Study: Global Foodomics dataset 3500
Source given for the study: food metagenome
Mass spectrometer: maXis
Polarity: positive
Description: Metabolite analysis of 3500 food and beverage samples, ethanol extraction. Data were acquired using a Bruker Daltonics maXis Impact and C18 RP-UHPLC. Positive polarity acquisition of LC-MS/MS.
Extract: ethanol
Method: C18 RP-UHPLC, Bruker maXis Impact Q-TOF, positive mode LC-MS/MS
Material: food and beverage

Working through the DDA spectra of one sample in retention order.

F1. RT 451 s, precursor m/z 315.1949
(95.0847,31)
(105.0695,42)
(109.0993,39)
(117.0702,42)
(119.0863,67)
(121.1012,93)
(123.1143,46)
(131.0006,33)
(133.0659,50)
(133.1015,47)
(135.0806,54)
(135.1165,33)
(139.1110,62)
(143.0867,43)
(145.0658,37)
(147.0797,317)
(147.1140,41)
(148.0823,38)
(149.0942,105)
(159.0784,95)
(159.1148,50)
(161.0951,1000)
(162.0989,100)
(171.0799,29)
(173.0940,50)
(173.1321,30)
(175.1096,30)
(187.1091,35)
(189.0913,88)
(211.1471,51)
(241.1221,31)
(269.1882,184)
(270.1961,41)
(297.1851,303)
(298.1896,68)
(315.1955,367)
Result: Ion formula C20H27O3+; adduct and structure open.
Peak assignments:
- 105.0695 = C8H9+
- 117.0702 = C9H9+
- 121.1012 = C9H13+
- 133.1015 = C10H13+
- 135.0806 = C9H11O+
- 139.1110 = C9H15O+
- 147.0797 = C10H11O+
- 161.0951 = C11H13O+
- 189.0913 = C12H13O2+
- 211.1471 = C16H19+
- 269.1882 = C19H25O+ loss of CH2O2
- 297.1851 = C20H25O2+ loss of H2O
- 315.1955 = precursor

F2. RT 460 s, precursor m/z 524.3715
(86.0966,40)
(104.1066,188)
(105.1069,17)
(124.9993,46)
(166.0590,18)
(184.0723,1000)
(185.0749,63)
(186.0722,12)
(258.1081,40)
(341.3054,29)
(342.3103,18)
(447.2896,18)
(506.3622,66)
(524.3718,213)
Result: Fragments are those of a lysophosphatidylcholine. Mass fits LPC 18:0, C26H54NO7P, as [M+H]+. The spectrum gives chain length, not branching or attachment site.
Peak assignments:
- 104.1066 = C5H14NO+
- 124.9993 = C2H6O4P+
- 184.0723 = C5H15NO4P+
- 258.1081 = C8H21NO6P+
- 524.3718 = precursor

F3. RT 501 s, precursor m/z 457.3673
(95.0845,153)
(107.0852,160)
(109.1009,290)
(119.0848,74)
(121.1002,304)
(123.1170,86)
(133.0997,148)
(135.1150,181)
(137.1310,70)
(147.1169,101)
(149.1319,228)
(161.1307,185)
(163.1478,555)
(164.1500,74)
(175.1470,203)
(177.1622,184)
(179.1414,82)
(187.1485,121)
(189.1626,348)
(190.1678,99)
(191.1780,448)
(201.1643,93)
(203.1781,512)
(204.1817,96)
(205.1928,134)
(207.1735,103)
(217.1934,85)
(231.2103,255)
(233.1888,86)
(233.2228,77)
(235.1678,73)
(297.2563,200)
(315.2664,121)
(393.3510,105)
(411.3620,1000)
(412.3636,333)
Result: Likely formula C30H48O3 ([M+H]+, ion C30H49O3+). Likely class: Prenol lipids.
Candidates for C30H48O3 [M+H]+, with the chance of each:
- Oleanolic acid, CC1(C)CCC2(C(=O)O)CCC3(C)C(=CCC4C5(C)CCC(O)C(C)(C)C5CCC43C)C2C1, p=30%
- Ursolic acid, CC1CCC2(C(=O)O)CCC3(C)C(=CCC4C5(C)CCC(O)C(C)(C)C5CCC43C)C2C1C, p=15%
- CC(C)=C1CCC2(C(=O)O)CCC3(C)C(CCC4C5(C)CCC(O)C(C)(C)C5CCC43C)C12, p=8%
- 28-oxoallobetulin, CC1(C)CCC23CCC4(C)C(CCC5C6(C)CCC(O)C(C)(C)C6CCC54C)C2C1OC3=O, p=4%
- Maprounic acid, CC1(C)CCC2(C(=O)O)CC=C3C(C)(CCC4C3(C)CCC3C(C)(C)C(O)CCC43C)C2C1, p=3%
- none of these, p=40%
Peak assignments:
- 95.0845 = C7H11+
- 107.0852 = C8H11+
- 109.1009 = C8H13+
- 119.0848 = C9H11+
- 121.1002 = C9H13+
- 123.1170 = C9H15+
- 133.0997 = C10H13+
- 137.1310 = C10H17+
- 147.1169 = C11H15+
- 149.1319 = C11H17+
- 161.1307 = C12H17+
- 163.1478 = C12H19+
- 175.1470 = C13H19+
- 177.1622 = C13H21+
- 179.1414 = C12H19O+
- 187.1485 = C14H19+
- 189.1626 = C14H21+
- 191.1780 = C14H23+
- 201.1643 = C15H21+
- 203.1781 = C15H23+
- 205.1928 = C15H25+
- 207.1735 = C14H23O+
- 217.1934 = C16H25+
- 231.2103 = C17H27+
- 233.1888 = C16H25O+
- 235.1678 = C15H23O2+
- 297.2563 = C22H33+
- 315.2664 = C22H35O+
- 393.3510 = C29H45+ loss of CH2O2 + H2O
- 411.3620 = C29H47O+ loss of CH2O2

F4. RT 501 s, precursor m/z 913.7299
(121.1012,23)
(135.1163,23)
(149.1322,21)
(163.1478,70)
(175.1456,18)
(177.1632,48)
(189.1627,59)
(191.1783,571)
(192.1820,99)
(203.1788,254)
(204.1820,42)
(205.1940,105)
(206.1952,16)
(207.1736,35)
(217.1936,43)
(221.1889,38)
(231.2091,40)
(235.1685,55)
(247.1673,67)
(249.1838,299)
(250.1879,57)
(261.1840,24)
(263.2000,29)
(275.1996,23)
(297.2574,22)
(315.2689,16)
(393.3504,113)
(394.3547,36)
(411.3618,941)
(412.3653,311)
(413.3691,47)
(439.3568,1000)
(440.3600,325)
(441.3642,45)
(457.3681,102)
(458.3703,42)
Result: Ion formula C60H97O6+; adduct and structure open.
Peak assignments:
- 163.1478 = C12H19+
- 177.1632 = C13H21+
- 189.1627 = C14H21+
- 191.1783 = C14H23+
- 203.1788 = C15H23+
- 205.1940 = C15H25+
- 217.1936 = C16H25+
- 231.2091 = C17H27+
- 235.1685 = C15H23O2+
- 247.1673 = C16H23O2+
- 249.1838 = C16H25O2+
- 393.3504 = C29H45+
- 411.3618 = C29H47O+
- 439.3568 = C30H47O2+
- 457.3681 = C30H49O3+

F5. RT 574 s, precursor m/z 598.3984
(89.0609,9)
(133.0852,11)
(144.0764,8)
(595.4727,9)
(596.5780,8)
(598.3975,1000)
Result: Not annotated.

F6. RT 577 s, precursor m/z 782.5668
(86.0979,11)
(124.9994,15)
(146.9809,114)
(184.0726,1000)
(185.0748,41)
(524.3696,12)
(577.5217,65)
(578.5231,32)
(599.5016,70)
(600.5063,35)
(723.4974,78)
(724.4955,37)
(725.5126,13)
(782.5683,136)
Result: Ion formula C42H82NNaO8P+; adduct and structure open. Likely class: Glycerophospholipids.
Peak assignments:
- 146.9809 = C2H5NaO4P+
- 782.5683 = precursor

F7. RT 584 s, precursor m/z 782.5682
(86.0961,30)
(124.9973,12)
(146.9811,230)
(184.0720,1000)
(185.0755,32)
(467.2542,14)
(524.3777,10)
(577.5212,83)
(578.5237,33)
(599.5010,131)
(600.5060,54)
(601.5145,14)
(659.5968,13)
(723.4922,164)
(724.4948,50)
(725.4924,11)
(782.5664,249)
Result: Ion formula C42H82NNaO8P+; adduct and structure open. Likely class: Glycerophospholipids.
Peak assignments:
- 146.9811 = C2H5NaO4P+
- 723.4922 = C39H73NaO8P+ loss of C3H9N
- 782.5664 = precursor

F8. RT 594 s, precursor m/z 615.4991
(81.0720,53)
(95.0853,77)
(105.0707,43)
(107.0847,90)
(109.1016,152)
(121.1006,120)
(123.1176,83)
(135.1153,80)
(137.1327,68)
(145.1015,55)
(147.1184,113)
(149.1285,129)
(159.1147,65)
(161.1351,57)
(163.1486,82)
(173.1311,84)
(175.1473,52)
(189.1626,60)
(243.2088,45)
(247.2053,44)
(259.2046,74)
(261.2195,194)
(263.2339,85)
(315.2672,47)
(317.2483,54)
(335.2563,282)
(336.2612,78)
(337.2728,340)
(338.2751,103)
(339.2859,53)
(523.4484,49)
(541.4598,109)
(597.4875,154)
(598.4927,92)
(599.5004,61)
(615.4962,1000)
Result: Ion formula probably C39H67O5+.
Peak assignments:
- 95.0853 = C7H11+
- 107.0847 = C8H11+
- 109.1016 = C8H13+
- 121.1006 = C9H13+
- 135.1153 = C10H15+
- 137.1327 = C10H17+
- 145.1015 = C11H13+
- 163.1486 = C12H19+
- 173.1311 = C13H17+
- 175.1473 = C13H19+
- 189.1626 = C14H21+
- 243.2088 = C18H27+
- 247.2053 = C17H27O+
- 259.2046 = C18H27O+
- 261.2195 = C18H29O+
- 263.2339 = C18H31O+
- 315.2672 = C22H35O+
- 317.2483 = C21H33O2+
- 335.2563 = C21H35O3+
- 337.2728 = C21H37O3+
- 339.2859 = C21H39O3+
- 523.4484 = C36H59O2+ loss of C3H8O3
- 541.4598 = C36H61O3+ loss of C3H6O2
- 597.4875 = C39H65O4+ loss of H2O
- 598.4927 = C39H66O4+•
- 615.4962 = precursor

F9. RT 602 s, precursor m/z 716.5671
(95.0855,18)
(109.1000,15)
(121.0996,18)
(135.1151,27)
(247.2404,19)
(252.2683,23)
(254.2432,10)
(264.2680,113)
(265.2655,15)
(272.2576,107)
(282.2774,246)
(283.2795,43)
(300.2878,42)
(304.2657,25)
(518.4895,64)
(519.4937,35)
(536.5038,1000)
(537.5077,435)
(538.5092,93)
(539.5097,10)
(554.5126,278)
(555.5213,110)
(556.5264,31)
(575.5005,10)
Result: Likely formula C40H77NO9 ([M+H]+, ion C40H78NO9+). Likely class: Sphingolipids.
Peak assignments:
- 264.2680 = C18H34N+
- 272.2576 = C16H34NO2+
- 282.2774 = C18H36NO+
- 300.2878 = C18H38NO2+
- 518.4895 = C34H64NO2+
- 536.5038 = C34H66NO3+
- 554.5126 = C34H68NO4+

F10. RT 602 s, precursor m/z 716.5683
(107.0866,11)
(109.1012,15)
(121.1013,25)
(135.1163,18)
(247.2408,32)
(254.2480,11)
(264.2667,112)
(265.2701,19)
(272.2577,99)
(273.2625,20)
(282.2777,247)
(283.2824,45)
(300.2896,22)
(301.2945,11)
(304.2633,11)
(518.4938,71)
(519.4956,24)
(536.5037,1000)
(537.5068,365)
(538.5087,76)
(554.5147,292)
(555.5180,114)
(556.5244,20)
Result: Likely formula C40H77NO9 ([M+H]+, ion C40H78NO9+). Likely class: Sphingolipids.
Peak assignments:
- 264.2667 = C18H34N+
- 272.2577 = C16H34NO2+
- 282.2777 = C18H36NO+
- 518.4938 = C34H64NO2+
- 536.5037 = C34H66NO3+
- 554.5147 = C34H68NO4+

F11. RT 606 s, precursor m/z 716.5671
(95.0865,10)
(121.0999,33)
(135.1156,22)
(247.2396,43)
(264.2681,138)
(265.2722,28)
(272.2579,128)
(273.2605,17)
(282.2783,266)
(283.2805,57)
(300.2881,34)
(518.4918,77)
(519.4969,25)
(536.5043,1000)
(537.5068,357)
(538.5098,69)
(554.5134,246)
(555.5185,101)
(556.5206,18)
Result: Likely formula C40H77NO9 ([M+H]+, ion C40H78NO9+). Likely class: Sphingolipids.
Peak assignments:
- 247.2396 = C18H31+
- 264.2681 = C18H34N+
- 272.2579 = C16H34NO2+
- 282.2783 = C18H36NO+
- 518.4918 = C34H64NO2+
- 536.5043 = C34H66NO3+
- 554.5134 = C34H68NO4+

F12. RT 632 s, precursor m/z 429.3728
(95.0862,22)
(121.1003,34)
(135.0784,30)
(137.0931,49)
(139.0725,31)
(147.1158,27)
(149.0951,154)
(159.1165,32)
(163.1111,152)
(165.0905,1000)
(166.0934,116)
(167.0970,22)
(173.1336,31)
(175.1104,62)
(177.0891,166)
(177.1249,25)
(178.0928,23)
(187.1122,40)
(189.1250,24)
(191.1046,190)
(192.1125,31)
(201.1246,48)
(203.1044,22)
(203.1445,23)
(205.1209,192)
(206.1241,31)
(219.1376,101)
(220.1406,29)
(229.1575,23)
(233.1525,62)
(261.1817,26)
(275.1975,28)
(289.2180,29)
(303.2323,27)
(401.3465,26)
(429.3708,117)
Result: Ion formula C29H49O2+; adduct and structure open. Likely class: Prenol lipids.
Candidates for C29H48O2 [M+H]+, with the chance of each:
- Cc1c(C)c2c(c(C)c1O)CCC(C)(C=CCC(C)CCCC(C)CCCC(C)C)O2, p=26%
- none of these, p=74%
Peak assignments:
- 149.0951 = C10H13O+
- 163.1111 = C11H15O+
- 165.0905 = C10H13O2+
- 175.1104 = C12H15O+
- 177.0891 = C11H13O2+
- 187.1122 = C13H15O+
- 191.1046 = C12H15O2+
- 205.1209 = C13H17O2+
- 219.1376 = C14H19O2+
- 233.1525 = C15H21O2+
- 429.3708 = precursor

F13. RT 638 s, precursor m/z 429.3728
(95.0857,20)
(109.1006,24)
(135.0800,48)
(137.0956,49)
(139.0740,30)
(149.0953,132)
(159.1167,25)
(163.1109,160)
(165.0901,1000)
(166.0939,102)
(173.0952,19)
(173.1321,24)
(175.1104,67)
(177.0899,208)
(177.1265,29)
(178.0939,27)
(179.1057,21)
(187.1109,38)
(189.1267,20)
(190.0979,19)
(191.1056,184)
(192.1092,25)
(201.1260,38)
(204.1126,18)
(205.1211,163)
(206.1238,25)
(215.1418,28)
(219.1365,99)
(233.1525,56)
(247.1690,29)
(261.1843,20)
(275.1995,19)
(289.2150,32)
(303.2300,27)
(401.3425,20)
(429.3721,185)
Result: Ion formula C29H49O2+; adduct and structure open. Likely class: Prenol lipids.
Peak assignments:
- 135.0800 = C9H11O+
- 137.0956 = C9H13O+
- 149.0953 = C10H13O+
- 163.1109 = C11H15O+
- 165.0901 = C10H13O2+
- 175.1104 = C12H15O+
- 177.0899 = C11H13O2+
- 191.1056 = C12H15O2+
- 205.1211 = C13H17O2+
- 219.1365 = C14H19O2+
- 233.1525 = C15H21O2+
- 429.3721 = precursor

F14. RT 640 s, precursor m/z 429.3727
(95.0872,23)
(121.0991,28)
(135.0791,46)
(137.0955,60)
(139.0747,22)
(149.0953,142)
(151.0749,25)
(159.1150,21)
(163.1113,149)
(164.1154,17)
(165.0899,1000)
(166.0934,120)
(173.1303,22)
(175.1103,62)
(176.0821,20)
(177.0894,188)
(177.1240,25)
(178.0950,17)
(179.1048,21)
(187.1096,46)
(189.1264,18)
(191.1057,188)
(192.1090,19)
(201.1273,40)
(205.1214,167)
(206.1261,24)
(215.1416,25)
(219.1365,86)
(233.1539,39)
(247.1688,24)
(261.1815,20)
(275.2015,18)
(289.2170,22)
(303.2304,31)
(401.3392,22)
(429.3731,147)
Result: Ion formula C29H49O2+; adduct and structure open. Likely class: Prenol lipids.
Candidates, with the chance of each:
- Cc1c(C)c2c(c(C)c1O)C=CC(C)(CCCC(C)CCCC(C)CCCC(C)C)O2 as [M+H]+, p=12%
- Tocopherylquinone, CC1=C(C)C(=O)C(CCC(C)(O)CCCC(C)CCCC(C)CCCC(C)C)=C(C)C1=O as [M+H-H2O]+, p=9%
- Cc1c(C)c2c(c(C)c1O)CCC(C)(CCCC(C)CCCC(C)CCCC(C)(C)O)O2 as [M+H-H2O]+, p=4%
- 13-hydroxy-alpha-tocopherol, Cc1c(C)c2c(c(C)c1O)CCC(C)(CCCC(C)CCCC(C)CCCC(C)CO)O2 as [M+H-H2O]+, p=3%
- none of these, p=72%
Peak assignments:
- 135.0791 = C9H11O+
- 137.0955 = C9H13O+
- 149.0953 = C10H13O+
- 163.1113 = C11H15O+
- 165.0899 = C10H13O2+
- 175.1103 = C12H15O+
- 177.0894 = C11H13O2+
- 187.1096 = C13H15O+
- 191.1057 = C12H15O2+
- 201.1273 = C14H17O+
- 205.1214 = C13H17O2+
- 219.1365 = C14H19O2+
- 429.3731 = precursor

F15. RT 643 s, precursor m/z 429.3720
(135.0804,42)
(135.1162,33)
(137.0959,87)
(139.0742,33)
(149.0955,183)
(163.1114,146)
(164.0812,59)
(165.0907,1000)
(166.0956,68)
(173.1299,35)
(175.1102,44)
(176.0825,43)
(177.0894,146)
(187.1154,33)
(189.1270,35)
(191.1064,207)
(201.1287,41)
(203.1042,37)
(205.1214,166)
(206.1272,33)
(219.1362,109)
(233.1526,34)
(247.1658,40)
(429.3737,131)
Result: Ion formula C29H49O2+; adduct and structure open. Likely class: Prenol lipids.
Candidates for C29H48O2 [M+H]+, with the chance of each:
- Cc1c(C)c2c(c(C)c1O)CCC(C)(C=CCC(C)CCCC(C)CCCC(C)C)O2, p=26%
- none of these, p=74%
Peak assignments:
- 135.0804 = C9H11O+
- 137.0959 = C9H13O+
- 149.0955 = C10H13O+
- 163.1114 = C11H15O+
- 165.0907 = C10H13O2+
- 175.1102 = C12H15O+
- 177.0894 = C11H13O2+
- 191.1064 = C12H15O2+
- 205.1214 = C13H17O2+
- 219.1362 = C14H19O2+
- 429.3737 = precursor

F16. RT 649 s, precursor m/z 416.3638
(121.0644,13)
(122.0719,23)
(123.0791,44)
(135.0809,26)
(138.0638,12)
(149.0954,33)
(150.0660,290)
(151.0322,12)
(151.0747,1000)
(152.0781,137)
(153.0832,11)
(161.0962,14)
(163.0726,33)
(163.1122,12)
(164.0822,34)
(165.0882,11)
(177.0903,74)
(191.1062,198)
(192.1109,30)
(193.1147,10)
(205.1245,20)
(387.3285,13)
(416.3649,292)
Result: No confident match or formula.

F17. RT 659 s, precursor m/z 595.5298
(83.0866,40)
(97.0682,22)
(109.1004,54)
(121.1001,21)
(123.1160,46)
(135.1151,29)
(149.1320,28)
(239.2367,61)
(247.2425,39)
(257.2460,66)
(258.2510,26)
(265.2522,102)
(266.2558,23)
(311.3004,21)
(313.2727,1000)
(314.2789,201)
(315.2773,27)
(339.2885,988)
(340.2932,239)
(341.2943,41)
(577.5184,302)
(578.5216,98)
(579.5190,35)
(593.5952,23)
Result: Ion formula probably C37H71O5+.
Peak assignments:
- 109.1004 = C8H13+
- 123.1160 = C9H15+
- 239.2367 = C16H31O+
- 257.2460 = C16H33O2+
- 265.2522 = C18H33O+
- 313.2727 = C19H37O3+
- 339.2885 = C21H39O3+
- 577.5184 = C37H69O4+ loss of H2O

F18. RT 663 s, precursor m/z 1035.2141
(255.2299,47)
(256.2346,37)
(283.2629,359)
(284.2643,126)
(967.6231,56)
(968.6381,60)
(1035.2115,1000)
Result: Unknown.

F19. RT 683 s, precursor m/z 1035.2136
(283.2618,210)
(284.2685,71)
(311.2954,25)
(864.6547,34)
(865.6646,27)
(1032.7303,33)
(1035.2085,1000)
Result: Not annotated.

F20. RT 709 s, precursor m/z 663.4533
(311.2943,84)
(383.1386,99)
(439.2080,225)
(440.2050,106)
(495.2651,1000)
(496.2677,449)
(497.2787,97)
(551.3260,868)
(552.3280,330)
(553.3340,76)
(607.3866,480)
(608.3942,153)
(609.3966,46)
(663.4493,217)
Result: C42H63O4P, seen as [M+H]+. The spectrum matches Tris(2,4-di-tert-butylphenyl)phosphate, CC(C)(C)c1ccc(OP(=O)(Oc2ccc(C(C)(C)C)cc2C(C)(C)C)Oc2ccc(C(C)(C)C)cc2C(C)(C)C)c(C(C)(C)C)c1 (MSI level 2). Compound class: Organic phosphoric acids and derivatives.
Peak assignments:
- 383.1386 = C22H24O4P+
- 495.2651 = C30H40O4P+
- 497.2787 = C30H42O4P+
- 551.3260 = C34H48O4P+
- 607.3866 = C38H56O4P+ loss of C4H8
- 608.3942 = C38H57O4P+•
- 663.4493 = precursor
